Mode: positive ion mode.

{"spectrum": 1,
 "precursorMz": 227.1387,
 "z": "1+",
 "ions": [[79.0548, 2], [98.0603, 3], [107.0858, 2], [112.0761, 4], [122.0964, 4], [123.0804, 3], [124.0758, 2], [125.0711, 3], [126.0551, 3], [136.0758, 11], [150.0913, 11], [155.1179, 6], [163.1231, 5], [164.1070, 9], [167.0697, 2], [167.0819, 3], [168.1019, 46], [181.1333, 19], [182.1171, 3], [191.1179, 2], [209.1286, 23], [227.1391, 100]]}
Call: C11H19N2O3+; most likely C11H18N2O3 as [M+H]+. No structure assigned. RT 2.4 min.
Annotated peaks: m/z 79.0548 C6H7+; m/z 98.0603 C5H8NO+; m/z 107.0858 C8H11+; m/z 112.0761 C6H10NO+; m/z 122.0964 C8H12N+; m/z 123.0804 C8H11O+; m/z 124.0758 C7H10NO+; m/z 125.0711 C6H9N2O+; m/z 126.0551 C6H8NO2+; m/z 136.0758 C8H10NO+; m/z 150.0913 C9H12NO+; m/z 155.1179 C8H15N2O+; m/z 163.1231 C10H15N2+; m/z 164.1070 C10H14NO+; m/z 167.0697 C9H11O3+; m/z 167.0819 C8H11N2O2+; m/z 168.1019 C9H14NO2+; m/z 181.1333 C10H17N2O+; m/z 182.1171 C10H16NO2+; m/z 191.1179 C11H15N2O+; m/z 209.1286 C11H17N2O2+; m/z 227.1391 precursor

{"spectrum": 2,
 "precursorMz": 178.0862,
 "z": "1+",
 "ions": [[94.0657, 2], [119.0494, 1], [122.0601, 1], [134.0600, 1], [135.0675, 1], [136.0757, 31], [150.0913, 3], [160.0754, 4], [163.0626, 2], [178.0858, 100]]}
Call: The ion is C10H12NO2+. RT 2.4 min.
Annotated peaks: m/z 94.0657 C6H8N+; m/z 122.0601 C7H8NO+; m/z 136.0757 C8H10NO+; m/z 150.0913 C9H12NO+; m/z 160.0754 C10H10NO+; m/z 178.0858 precursor

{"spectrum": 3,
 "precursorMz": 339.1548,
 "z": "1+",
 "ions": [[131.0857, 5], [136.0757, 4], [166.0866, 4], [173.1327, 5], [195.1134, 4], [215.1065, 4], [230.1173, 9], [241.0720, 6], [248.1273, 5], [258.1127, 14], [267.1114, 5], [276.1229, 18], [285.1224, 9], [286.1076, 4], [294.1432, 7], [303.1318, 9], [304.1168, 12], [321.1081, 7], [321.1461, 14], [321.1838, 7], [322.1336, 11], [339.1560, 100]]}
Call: The ion is C16H23N2O6+. RT 2.4 min.
Annotated peaks: m/z 131.0857 C10H11+; m/z 136.0757 C8H10NO+; m/z 166.0866 C9H12NO2+; m/z 173.1327 C13H17+; m/z 195.1134 C10H15N2O2+; m/z 215.1065 C14H15O2+; m/z 230.1173 C14H16NO2+; m/z 241.0720 C11H13O6+; m/z 258.1127 C15H16NO3+; m/z 267.1114 C13H17NO5+•; m/z 276.1229 C15H18NO4+; m/z 286.1076 C16H16NO4+; m/z 339.1560 precursor

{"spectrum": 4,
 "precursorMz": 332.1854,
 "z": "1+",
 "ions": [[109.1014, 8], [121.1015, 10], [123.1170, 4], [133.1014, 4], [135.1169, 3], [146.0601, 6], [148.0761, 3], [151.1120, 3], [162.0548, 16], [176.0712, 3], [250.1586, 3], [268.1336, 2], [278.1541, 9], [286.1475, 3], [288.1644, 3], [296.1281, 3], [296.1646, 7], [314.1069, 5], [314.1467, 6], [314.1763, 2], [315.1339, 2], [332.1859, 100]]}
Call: The ion is C19H26NO4+. RT 2.5 min.
Annotated peaks: m/z 109.1014 C8H13+; m/z 121.1015 C9H13+; m/z 123.1170 C9H15+; m/z 133.1014 C10H13+; m/z 135.1169 C10H15+; m/z 146.0601 C9H8NO+; m/z 148.0761 C9H10NO+; m/z 151.1120 C10H15O+; m/z 162.0548 C9H8NO2+; m/z 176.0712 C10H10NO2+; m/z 250.1586 C18H20N+; m/z 268.1336 C17H18NO2+; m/z 278.1541 C19H20NO+; m/z 296.1646 C19H22NO2+; m/z 314.1763 C19H24NO3+; m/z 332.1859 precursor

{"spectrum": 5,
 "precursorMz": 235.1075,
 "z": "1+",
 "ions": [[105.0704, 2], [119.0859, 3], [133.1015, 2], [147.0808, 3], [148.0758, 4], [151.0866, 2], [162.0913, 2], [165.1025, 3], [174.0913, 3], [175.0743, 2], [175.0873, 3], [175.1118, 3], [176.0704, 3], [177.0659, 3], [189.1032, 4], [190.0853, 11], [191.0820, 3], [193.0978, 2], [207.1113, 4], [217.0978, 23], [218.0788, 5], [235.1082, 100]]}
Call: The ion is C12H15N2O3+. RT 2.5 min.
Annotated peaks: m/z 105.0704 C8H9+; m/z 119.0859 C9H11+; m/z 133.1015 C10H13+; m/z 147.0808 C10H11O+; m/z 148.0758 C9H10NO+; m/z 151.0866 C8H11N2O+; m/z 162.0913 C10H12NO+; m/z 165.1025 C9H13N2O+; m/z 174.0913 C11H12NO+; m/z 175.0873 C10H11N2O+; m/z 176.0704 C10H10NO2+; m/z 177.0659 C9H9N2O2+; m/z 189.1032 C11H13N2O+; m/z 191.0820 C10H11N2O2+; m/z 193.0978 C10H13N2O2+; m/z 217.0978 C12H13N2O2+; m/z 235.1082 precursor

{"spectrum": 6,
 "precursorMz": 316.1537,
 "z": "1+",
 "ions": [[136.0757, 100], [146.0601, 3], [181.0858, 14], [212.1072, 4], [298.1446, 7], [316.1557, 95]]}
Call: The ion is C18H22NO4+. RT 2.6 min.
Annotated peaks: m/z 136.0757 C8H10NO+; m/z 181.0858 C10H13O3+; m/z 298.1446 C18H20NO3+; m/z 316.1557 precursor

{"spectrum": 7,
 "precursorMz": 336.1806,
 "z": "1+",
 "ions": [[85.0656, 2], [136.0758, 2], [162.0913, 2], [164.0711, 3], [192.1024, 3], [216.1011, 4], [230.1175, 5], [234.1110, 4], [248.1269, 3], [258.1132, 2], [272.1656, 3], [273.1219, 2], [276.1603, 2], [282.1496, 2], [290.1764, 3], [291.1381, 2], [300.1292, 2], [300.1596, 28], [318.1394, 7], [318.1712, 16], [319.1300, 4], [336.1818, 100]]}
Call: C18H26NO5+; most likely C18H25NO5 as [M+H]+. No structure assigned. RT 2.6 min.
Annotated peaks: m/z 85.0656 C5H9O+; m/z 136.0758 C8H10NO+; m/z 162.0913 C10H12NO+; m/z 164.0711 C9H10NO2+; m/z 192.1024 C11H14NO2+; m/z 230.1175 C14H16NO2+; m/z 258.1132 C15H16NO3+; m/z 272.1656 C17H22NO2+; m/z 276.1603 C16H22NO3+; m/z 282.1496 C18H20NO2+; m/z 290.1764 C17H24NO3+; m/z 300.1596 C18H22NO3+; m/z 318.1712 C18H24NO4+; m/z 336.1818 precursor

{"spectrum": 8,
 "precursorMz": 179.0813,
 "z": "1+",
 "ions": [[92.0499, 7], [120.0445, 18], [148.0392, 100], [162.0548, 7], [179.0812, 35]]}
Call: The ion is C9H11N2O2+. RT 2.6 min.
Annotated peaks: m/z 92.0499 C6H6N+; m/z 120.0445 C7H6NO+; m/z 148.0392 C8H6NO2+; m/z 162.0548 C9H8NO2+; m/z 179.0812 precursor

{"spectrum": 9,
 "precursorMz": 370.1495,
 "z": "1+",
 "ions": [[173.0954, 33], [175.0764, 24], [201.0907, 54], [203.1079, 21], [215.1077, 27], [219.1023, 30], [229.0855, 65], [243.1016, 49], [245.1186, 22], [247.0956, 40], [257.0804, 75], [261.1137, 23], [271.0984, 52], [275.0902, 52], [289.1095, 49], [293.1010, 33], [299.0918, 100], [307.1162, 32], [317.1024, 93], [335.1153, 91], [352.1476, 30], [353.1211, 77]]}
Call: C17H24NO8+; most likely C17H20O8 as [M+NH4]+. No structure assigned. RT 2.7 min.
Annotated peaks: m/z 173.0954 C12H13O+; m/z 175.0764 C11H11O2+; m/z 201.0907 C13H13O2+; m/z 203.1079 C13H15O2+; m/z 215.1077 C14H15O2+; m/z 219.1023 C13H15O3+; m/z 229.0855 C14H13O3+; m/z 243.1016 C15H15O3+; m/z 245.1186 C15H17O3+; m/z 257.0804 C15H13O4+; m/z 299.0918 C17H15O5+; m/z 317.1024 C17H17O6+

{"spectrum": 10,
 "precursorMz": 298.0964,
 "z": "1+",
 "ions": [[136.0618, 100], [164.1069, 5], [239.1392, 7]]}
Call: Neutral formula C11H15N5O3S ([M+H]+); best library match 5'-methylthioadenosine, SMILES CSCC1OC(n2cnc3c(N)ncnc32)C(O)C1O. RT 2.7 min.
Annotated peaks: m/z 136.0618 C5H6N5+ protonated adenine

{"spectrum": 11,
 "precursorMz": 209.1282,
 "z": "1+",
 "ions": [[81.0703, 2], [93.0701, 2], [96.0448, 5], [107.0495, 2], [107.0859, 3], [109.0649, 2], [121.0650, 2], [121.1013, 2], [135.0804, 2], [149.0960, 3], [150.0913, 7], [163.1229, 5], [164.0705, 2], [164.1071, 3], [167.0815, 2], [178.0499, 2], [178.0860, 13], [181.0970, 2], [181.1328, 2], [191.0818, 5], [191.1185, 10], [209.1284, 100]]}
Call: The ion is C11H17N2O2+. RT 2.8 min.
Annotated peaks: m/z 81.0703 C6H9+; m/z 93.0701 C7H9+; m/z 96.0448 C5H6NO+; m/z 107.0495 C7H7O+; m/z 107.0859 C8H11+; m/z 109.0649 C7H9O+; m/z 121.0650 C8H9O+; m/z 121.1013 C9H13+; m/z 135.0804 C9H11O+; m/z 149.0960 C10H13O+; m/z 150.0913 C9H12NO+; m/z 163.1229 C10H15N2+; m/z 164.0705 C9H10NO2+; m/z 164.1071 C10H14NO+; m/z 167.0815 C8H11N2O2+; m/z 178.0860 C10H12NO2+; m/z 181.0970 C9H13N2O2+; m/z 191.1185 C11H15N2O+; m/z 209.1284 precursor

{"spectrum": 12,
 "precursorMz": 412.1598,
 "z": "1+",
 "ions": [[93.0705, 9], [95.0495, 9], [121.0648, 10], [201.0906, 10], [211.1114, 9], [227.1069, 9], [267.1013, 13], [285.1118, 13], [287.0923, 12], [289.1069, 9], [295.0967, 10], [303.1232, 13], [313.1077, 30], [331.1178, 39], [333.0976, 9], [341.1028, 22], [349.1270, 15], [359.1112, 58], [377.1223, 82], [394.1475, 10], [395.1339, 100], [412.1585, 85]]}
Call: C19H26NO9+; most likely C19H22O9 as [M+NH4]+. No structure assigned. RT 2.8 min.
Annotated peaks: m/z 93.0705 C7H9+; m/z 95.0495 C6H7O+; m/z 121.0648 C8H9O+; m/z 201.0906 C13H13O2+; m/z 211.1114 C15H15O+; m/z 227.1069 C15H15O2+; m/z 267.1013 C17H15O3+; m/z 285.1118 C17H17O4+; m/z 287.0923 C16H15O5+; m/z 289.1069 C16H17O5+; m/z 295.0967 C18H15O4+; m/z 303.1232 C17H19O5+; m/z 313.1077 C18H17O5+; m/z 331.1178 C18H19O6+; m/z 333.0976 C17H17O7+; m/z 341.1028 C19H17O6+; m/z 395.1339 C19H23O9+; m/z 412.1585 precursor

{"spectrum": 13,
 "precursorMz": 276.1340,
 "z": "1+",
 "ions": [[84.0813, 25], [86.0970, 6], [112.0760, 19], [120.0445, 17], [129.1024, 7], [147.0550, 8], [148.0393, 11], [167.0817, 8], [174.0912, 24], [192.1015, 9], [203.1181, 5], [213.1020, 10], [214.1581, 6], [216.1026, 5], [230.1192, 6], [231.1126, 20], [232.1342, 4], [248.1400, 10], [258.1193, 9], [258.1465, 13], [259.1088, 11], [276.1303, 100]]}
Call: C14H18N3O3+; most likely C14H17N3O3 as [M+H]+. No structure assigned. RT 2.9 min.
Annotated peaks: m/z 84.0813 C5H10N+; m/z 86.0970 C5H12N+; m/z 112.0760 C6H10NO+; m/z 120.0445 C7H6NO+; m/z 129.1024 C6H13N2O+; m/z 147.0550 C8H7N2O+; m/z 148.0393 C8H6NO2+; m/z 167.0817 C8H11N2O2+; m/z 174.0912 C11H12NO+; m/z 192.1015 C11H14NO2+; m/z 203.1181 C12H15N2O+; m/z 213.1020 C13H13N2O+; m/z 216.1026 C13H14NO2+; m/z 231.1126 C13H15N2O2+; m/z 248.1400 C13H18N3O2+; m/z 259.1088 C14H15N2O3+

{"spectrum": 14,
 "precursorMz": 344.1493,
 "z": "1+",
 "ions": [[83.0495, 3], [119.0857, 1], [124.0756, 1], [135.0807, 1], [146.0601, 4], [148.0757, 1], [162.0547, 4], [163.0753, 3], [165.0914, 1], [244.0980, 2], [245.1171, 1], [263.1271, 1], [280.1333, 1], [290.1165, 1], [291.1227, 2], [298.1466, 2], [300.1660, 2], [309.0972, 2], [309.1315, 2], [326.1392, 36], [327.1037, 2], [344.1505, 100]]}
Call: Ion formula probably C19H22NO5+. RT 3.1 min.
Annotated peaks: m/z 83.0495 C5H7O+; m/z 146.0601 C9H8NO+; m/z 162.0547 C9H8NO2+; m/z 163.0753 C10H11O2+; m/z 165.0914 C10H13O2+; m/z 244.0980 C14H14NO3+; m/z 291.1227 C16H19O5+; m/z 326.1392 C19H20NO4+; m/z 344.1505 precursor

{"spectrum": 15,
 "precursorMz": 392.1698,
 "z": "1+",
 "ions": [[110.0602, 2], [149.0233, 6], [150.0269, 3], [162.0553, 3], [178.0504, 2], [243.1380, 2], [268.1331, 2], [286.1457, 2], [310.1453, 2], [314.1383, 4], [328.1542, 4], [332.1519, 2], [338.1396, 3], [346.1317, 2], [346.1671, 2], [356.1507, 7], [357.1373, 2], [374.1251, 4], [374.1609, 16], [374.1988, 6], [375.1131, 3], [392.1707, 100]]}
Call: The ion is C20H26NO7+. RT 3.1 min.
Annotated peaks: m/z 110.0602 C6H8NO+; m/z 149.0233 C8H5O3+; m/z 162.0553 C9H8NO2+; m/z 178.0504 C9H8NO3+; m/z 243.1380 C16H19O2+; m/z 268.1331 C17H18NO2+; m/z 310.1453 C19H20NO3+; m/z 314.1383 C18H20NO4+; m/z 328.1542 C19H22NO4+; m/z 338.1396 C20H20NO4+; m/z 356.1507 C20H22NO5+; m/z 374.1609 C20H24NO6+; m/z 392.1707 precursor

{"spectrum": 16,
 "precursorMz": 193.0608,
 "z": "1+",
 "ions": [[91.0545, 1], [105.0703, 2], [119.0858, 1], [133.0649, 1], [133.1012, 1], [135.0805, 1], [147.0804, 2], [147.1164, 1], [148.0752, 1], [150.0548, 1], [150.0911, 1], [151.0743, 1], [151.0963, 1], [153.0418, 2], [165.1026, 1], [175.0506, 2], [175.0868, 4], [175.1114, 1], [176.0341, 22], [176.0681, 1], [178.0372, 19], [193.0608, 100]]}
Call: C9H9N2O3+; most likely C9H8N2O3 as [M+H]+. No structure assigned. RT 3.2 min.
Annotated peaks: m/z 91.0545 C7H7+; m/z 105.0703 C8H9+; m/z 150.0548 C8H8NO2+; m/z 175.0506 C9H7N2O2+; m/z 176.0341 C9H6NO3+; m/z 178.0372 C8H6N2O3+•; m/z 193.0608 precursor
Possible structures for C9H8N2O3 [M+H]+ (probability): 8-methoxy-1H-quinazoline-2,4-dione, COc1cccc2c(=O)[nH]c(=O)[nH]c12, p=14%; 5-methoxy-1H-quinazoline-2,4-dione, COc1cccc2[nH]c(=O)[nH]c(=O)c12, p=8%; other, p=78%

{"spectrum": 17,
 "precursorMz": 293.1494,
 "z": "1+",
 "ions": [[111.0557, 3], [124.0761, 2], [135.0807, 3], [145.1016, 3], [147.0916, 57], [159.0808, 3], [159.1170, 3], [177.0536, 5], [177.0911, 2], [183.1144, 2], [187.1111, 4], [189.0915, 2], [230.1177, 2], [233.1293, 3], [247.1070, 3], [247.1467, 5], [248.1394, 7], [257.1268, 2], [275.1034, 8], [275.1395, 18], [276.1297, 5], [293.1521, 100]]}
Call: Not annotated. RT 3.3 min.

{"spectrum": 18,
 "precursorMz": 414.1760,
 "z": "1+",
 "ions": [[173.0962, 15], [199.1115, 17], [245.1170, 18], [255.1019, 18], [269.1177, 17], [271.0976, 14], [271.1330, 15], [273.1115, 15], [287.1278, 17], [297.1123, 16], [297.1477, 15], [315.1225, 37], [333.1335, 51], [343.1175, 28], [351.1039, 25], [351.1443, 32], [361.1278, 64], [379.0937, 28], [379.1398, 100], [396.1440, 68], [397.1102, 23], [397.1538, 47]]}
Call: C19H28NO9+; most likely C19H24O9 as [M+NH4]+. No structure assigned. RT 3.4 min.
Annotated peaks: m/z 173.0962 C12H13O+; m/z 199.1115 C14H15O+; m/z 245.1170 C15H17O3+; m/z 255.1019 C16H15O3+; m/z 269.1177 C17H17O3+; m/z 271.0976 C16H15O4+; m/z 271.1330 C17H19O3+; m/z 287.1278 C17H19O4+; m/z 297.1123 C18H17O4+; m/z 315.1225 C18H19O5+; m/z 333.1335 C18H21O6+; m/z 343.1175 C19H19O6+; m/z 351.1443 C18H23O7+; m/z 361.1278 C19H21O7+; m/z 379.1398 C19H23O8+

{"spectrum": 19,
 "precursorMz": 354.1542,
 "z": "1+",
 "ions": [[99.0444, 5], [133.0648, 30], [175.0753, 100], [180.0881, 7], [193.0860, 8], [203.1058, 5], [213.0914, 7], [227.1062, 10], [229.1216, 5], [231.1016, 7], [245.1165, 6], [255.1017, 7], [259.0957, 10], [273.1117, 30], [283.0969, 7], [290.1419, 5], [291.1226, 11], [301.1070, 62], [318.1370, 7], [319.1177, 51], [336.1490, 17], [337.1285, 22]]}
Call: C17H24NO7+; most likely C17H20O7 as [M+NH4]+. No structure assigned. RT 3.4 min.
Annotated peaks: m/z 99.0444 C5H7O2+; m/z 133.0648 C9H9O+; m/z 175.0753 C11H11O2+; m/z 193.0860 C11H13O3+; m/z 213.0914 C14H13O2+; m/z 227.1062 C15H15O2+; m/z 231.1016 C14H15O3+; m/z 255.1017 C16H15O3+; m/z 273.1117 C16H17O4+; m/z 283.0969 C17H15O4+; m/z 291.1226 C16H19O5+; m/z 301.1070 C17H17O5+; m/z 319.1177 C17H19O6+; m/z 337.1285 C17H21O7+

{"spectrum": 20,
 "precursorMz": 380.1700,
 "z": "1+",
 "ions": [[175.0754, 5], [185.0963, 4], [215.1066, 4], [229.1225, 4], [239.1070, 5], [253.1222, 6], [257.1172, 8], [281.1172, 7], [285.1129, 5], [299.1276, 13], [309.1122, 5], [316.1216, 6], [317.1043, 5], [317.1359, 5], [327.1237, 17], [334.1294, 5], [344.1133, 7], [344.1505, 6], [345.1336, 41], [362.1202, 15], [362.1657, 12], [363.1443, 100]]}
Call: The ion is C19H26NO7+. RT 3.4 min.
Annotated peaks: m/z 175.0754 C11H11O2+; m/z 185.0963 C13H13O+; m/z 215.1066 C14H15O2+; m/z 229.1225 C15H17O2+; m/z 239.1070 C16H15O2+; m/z 253.1222 C17H17O2+; m/z 257.1172 C16H17O3+; m/z 281.1172 C18H17O3+; m/z 285.1129 C17H17O4+; m/z 299.1276 C18H19O4+; m/z 309.1122 C19H17O4+; m/z 327.1237 C19H19O5+; m/z 334.1294 C17H20NO6+; m/z 344.1505 C19H22NO5+; m/z 345.1336 C19H21O6+; m/z 363.1443 C19H23O7+

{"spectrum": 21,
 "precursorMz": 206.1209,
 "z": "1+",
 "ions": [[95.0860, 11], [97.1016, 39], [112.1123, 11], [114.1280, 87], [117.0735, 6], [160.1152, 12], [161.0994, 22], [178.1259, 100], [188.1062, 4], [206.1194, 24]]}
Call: C9H20NO2S+; most likely C9H19NO2S as [M+H]+. No structure assigned. RT 3.5 min.
Annotated peaks: m/z 95.0860 C7H11+; m/z 97.1016 C7H13+; m/z 112.1123 C7H14N+; m/z 114.1280 C7H16N+; m/z 117.0735 C6H13S+; m/z 160.1152 C8H18NS+; m/z 161.0994 C8H17OS+; m/z 178.1259 C8H20NOS+; m/z 206.1194 precursor

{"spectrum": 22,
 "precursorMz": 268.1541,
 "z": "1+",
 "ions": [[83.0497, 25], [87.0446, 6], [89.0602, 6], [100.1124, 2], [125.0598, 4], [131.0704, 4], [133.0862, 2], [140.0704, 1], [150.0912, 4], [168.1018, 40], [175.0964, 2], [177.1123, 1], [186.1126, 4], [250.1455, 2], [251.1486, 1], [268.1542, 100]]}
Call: The ion is C14H22NO4+. RT 3.6 min.
Annotated peaks: m/z 83.0497 C5H7O+; m/z 87.0446 C4H7O2+; m/z 100.1124 C6H14N+; m/z 125.0598 C7H9O2+; m/z 131.0704 C6H11O3+; m/z 150.0912 C9H12NO+; m/z 168.1018 C9H14NO2+; m/z 175.0964 C8H15O4+; m/z 186.1126 C9H16NO3+; m/z 268.1542 precursor

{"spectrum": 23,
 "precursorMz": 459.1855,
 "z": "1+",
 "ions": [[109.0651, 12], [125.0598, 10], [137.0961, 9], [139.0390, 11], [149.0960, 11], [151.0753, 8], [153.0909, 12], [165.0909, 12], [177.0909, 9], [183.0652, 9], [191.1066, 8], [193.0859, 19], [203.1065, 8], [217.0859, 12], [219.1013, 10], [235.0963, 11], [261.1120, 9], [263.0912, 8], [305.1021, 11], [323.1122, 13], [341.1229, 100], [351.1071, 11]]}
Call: Ion formula probably C21H31O11+. RT 3.7 min.
Annotated peaks: m/z 109.0651 C7H9O+; m/z 125.0598 C7H9O2+; m/z 137.0961 C9H13O+; m/z 139.0390 C7H7O3+; m/z 149.0960 C10H13O+; m/z 151.0753 C9H11O2+; m/z 153.0909 C9H13O2+; m/z 165.0909 C10H13O2+; m/z 177.0909 C11H13O2+; m/z 183.0652 C9H11O4+; m/z 191.1066 C12H15O2+; m/z 193.0859 C11H13O3+; m/z 203.1065 C13H15O2+; m/z 217.0859 C13H13O3+; m/z 219.1013 C13H15O3+; m/z 235.0963 C13H15O4+; m/z 261.1120 C15H17O4+; m/z 263.0912 C14H15O5+; m/z 323.1122 C16H19O7+; m/z 341.1229 C16H21O8+

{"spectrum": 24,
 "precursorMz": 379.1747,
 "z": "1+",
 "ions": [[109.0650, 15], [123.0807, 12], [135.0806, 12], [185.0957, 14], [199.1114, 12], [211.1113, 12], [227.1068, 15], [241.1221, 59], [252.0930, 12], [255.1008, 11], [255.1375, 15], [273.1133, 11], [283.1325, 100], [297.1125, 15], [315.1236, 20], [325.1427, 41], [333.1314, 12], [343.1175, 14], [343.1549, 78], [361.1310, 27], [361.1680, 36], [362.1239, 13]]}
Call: C20H27O7+; most likely C20H26O7 as [M+H]+. No structure assigned. RT 3.7 min.
Annotated peaks: m/z 109.0650 C7H9O+; m/z 123.0807 C8H11O+; m/z 135.0806 C9H11O+; m/z 185.0957 C13H13O+; m/z 199.1114 C14H15O+; m/z 211.1113 C15H15O+; m/z 227.1068 C15H15O2+; m/z 241.1221 C16H17O2+; m/z 255.1375 C17H19O2+; m/z 273.1133 C16H17O4+; m/z 283.1325 C18H19O3+; m/z 297.1125 C18H17O4+; m/z 315.1236 C18H19O5+; m/z 343.1549 C20H23O5+

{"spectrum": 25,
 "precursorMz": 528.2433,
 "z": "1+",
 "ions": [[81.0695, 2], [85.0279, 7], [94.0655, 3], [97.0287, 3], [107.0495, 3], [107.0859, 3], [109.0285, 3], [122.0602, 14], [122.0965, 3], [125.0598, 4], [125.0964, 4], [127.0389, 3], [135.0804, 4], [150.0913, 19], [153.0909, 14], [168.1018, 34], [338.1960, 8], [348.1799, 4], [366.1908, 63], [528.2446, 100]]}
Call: C25H38NO11+; most likely C25H37NO11 as [M+H]+. No structure assigned. Class: Organooxygen compounds. RT 3.8 min.
Annotated peaks: m/z 85.0279 C4H5O2+; m/z 94.0655 C6H8N+; m/z 97.0287 C5H5O2+; m/z 107.0495 C7H7O+; m/z 107.0859 C8H11+; m/z 109.0285 C6H5O2+; m/z 122.0602 C7H8NO+; m/z 122.0965 C8H12N+; m/z 125.0598 C7H9O2+; m/z 125.0964 C8H13O+; m/z 127.0389 C6H7O3+; m/z 135.0804 C9H11O+; m/z 150.0913 C9H12NO+; m/z 153.0909 C9H13O2+; m/z 168.1018 C9H14NO2+; m/z 338.1960 C18H28NO5+; m/z 366.1908 C19H28NO6+; m/z 528.2446 precursor
Possible structures for C25H37NO11 [M+H]+ (probability): CC=C1CC(C)C(C)(OC2OC(CO)C(O)C(O)C2O)C(=O)OCC2=CCN(C)CCC(OC1=O)C2=O (in silico), p=15%; other, p=85%

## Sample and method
Source given for the study: environmental samples
Instrument: Q Exactive
Preparation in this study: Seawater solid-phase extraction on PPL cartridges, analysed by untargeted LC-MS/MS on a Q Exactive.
Extract: PPL solid-phase extraction
Material: coastal sea water DOM
Project: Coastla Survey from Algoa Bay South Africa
